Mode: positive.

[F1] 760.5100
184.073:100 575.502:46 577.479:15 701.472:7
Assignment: Level 3: PS 34:2 | C40H74NO10P | [M+H]+. Only the total of carbons and double bonds is known. RT 2892 s.
Peak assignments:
701.472 = C38H70O9P+
577.479 = C36H65O5+
575.502 = C37H67O4+

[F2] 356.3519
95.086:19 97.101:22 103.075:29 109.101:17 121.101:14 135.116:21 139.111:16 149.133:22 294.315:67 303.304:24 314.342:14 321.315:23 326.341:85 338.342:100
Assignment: C22H46NO2+; most likely C22H45NO2 as [M+H]+. No structure assigned. Estimated probability 0.86. RT 2817 s.
Peak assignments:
338.342 = C22H44NO+
326.341 = C21H44NO+
321.315 = C22H41O+
314.342 = C20H44NO+
303.304 = C22H39+
294.315 = C20H40N+
149.133 = C11H17+
139.111 = C9H15O+
135.116 = C10H15+
121.101 = C9H13+
109.101 = C8H13+
103.075 = C5H11O2+
97.101 = C7H13+
95.086 = C7H11+
Structure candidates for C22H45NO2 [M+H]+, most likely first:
n-oleyldiethanolamine, CCCCCCCCC=CCCCCCCCCN(CCO)CCO 11%
none of these 89%

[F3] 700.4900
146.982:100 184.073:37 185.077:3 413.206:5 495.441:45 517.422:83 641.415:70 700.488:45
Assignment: Level 3: C36H72NO8P | [M+Na]+ | PC 28:0 or isomer. Sum composition; the individual chains are not resolved. (phosphatidylcholine). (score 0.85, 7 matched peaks). RT 2816 s.
Peak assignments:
700.488 = precursor
641.415 = C33H63NaO8P+
413.206 = C19H35NaO6P+
146.982 = C2H5NaO4P+

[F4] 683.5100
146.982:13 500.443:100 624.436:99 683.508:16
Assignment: C36H73N2NaO6P+; most likely C36H73N2O6P as [M+Na]+. No structure assigned. Class: Sphingolipids. Estimated probability 0.97. RT 2544 s.
Peak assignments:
683.508 = precursor
624.436 = C33H64NNaO6P+
146.982 = C2H5NaO4P+

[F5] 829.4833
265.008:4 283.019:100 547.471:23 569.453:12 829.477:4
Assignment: [M+Na]+ of PI 32:2, C41H75O13P. Estimated probability 0.96. RT 2670 s.
Peak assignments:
829.477 = precursor
283.019 = C6H13NaO9P+
265.008 = C6H11NaO8P+

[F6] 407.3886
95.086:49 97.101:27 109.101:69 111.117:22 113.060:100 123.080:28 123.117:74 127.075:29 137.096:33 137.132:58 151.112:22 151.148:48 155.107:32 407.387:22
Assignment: The ion is C27H51O2+. Estimated probability 0.94. RT 2910 s.
Peak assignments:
407.387 = precursor
155.107 = C9H15O2+
151.148 = C11H19+
151.112 = C10H15O+
137.132 = C10H17+
137.096 = C9H13O+
127.075 = C7H11O2+
123.117 = C9H15+
123.080 = C8H11O+
113.060 = C6H9O2+
111.117 = C8H15+
109.101 = C8H13+
97.101 = C7H13+
95.086 = C7H11+

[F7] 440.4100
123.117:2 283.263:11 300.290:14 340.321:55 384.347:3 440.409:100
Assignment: C27H54NO3+; most likely C27H53NO3 as [M+H]+. No structure assigned. Estimated probability 0.94. RT 2749 s.
Peak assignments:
440.409 = precursor
384.347 = C23H46NO3+
340.321 = C21H42NO2+
300.290 = C18H38NO2+
283.263 = C18H35O2+
Structure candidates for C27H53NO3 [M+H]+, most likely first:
CCCCCCCCCCCCCCCC(=O)OCCN1C(C)(C)CC(O)CC1(C)C (in silico) 20%
none of these 80%

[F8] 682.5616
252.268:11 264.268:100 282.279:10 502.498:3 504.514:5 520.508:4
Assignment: C40H76NO7+; most likely C40H77NO8 as [M+H-H2O]+. No structure assigned. Class: Sphingolipids. Estimated probability 0.99. RT 2624 s.
Peak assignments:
504.514 = C34H66NO+
282.279 = C18H36NO+
264.268 = C18H34N+
252.268 = C17H34N+

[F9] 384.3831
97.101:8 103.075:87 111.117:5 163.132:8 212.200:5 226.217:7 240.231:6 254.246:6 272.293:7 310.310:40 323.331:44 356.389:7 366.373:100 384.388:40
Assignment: Ion formula probably C24H50NO2+. Estimated probability 0.79. RT 2622 s.
Peak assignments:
384.388 = precursor
366.373 = C24H48NO+
356.389 = C23H50NO+
323.331 = C22H43O+
310.310 = C20H40NO+
272.293 = C17H38NO+
254.246 = C16H32NO+
240.231 = C15H30NO+
226.217 = C14H28NO+
212.200 = C13H26NO+
111.117 = C8H15+
103.075 = C5H11O2+
97.101 = C7H13+

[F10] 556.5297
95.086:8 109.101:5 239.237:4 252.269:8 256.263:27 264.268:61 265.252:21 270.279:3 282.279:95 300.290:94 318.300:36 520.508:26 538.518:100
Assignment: C34H70NO4+; most likely C34H69NO4 as [M+H]+. No structure assigned. Class: Sphingolipids. Estimated probability 0.97. RT 2920 s.
Peak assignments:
538.518 = C34H68NO3+
520.508 = C34H66NO2+
318.300 = C18H40NO3+
300.290 = C18H38NO2+
282.279 = C18H36NO+
265.252 = C18H33O+
264.268 = C18H34N+
256.263 = C16H34NO+
252.269 = C17H34N+
239.237 = C16H31O+
109.101 = C8H13+
95.086 = C7H11+

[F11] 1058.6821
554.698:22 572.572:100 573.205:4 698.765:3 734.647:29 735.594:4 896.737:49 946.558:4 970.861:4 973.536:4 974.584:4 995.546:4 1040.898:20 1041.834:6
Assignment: Not annotated. RT 2830 s.

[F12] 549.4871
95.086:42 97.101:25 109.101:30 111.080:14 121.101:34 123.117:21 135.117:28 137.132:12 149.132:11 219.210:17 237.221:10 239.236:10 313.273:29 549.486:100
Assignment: C35H65O4+; most likely C35H66O5 as [M+H-H2O]+. No structure assigned. Class: Glycerolipids. Estimated probability 0.91. RT 2828 s.
Peak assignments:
549.486 = precursor
313.273 = C19H37O3+
239.236 = C16H31O+
237.221 = C16H29O+
219.210 = C16H27+
149.132 = C11H17+
137.132 = C10H17+
135.117 = C10H15+
123.117 = C9H15+
121.101 = C9H13+
111.080 = C7H11O+
109.101 = C8H13+
97.101 = C7H13+
95.086 = C7H11+

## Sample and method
Source: Homo sapiens
MS platform: LTQ Orbitrap Velos
Time: 36 h
Method: lipidomics, positive mode, LTQ Orbitrap Velos, HSS T3 column
Treatment: mock infection
Extract: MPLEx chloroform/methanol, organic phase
Material: primary human airway epithelial cells
Project: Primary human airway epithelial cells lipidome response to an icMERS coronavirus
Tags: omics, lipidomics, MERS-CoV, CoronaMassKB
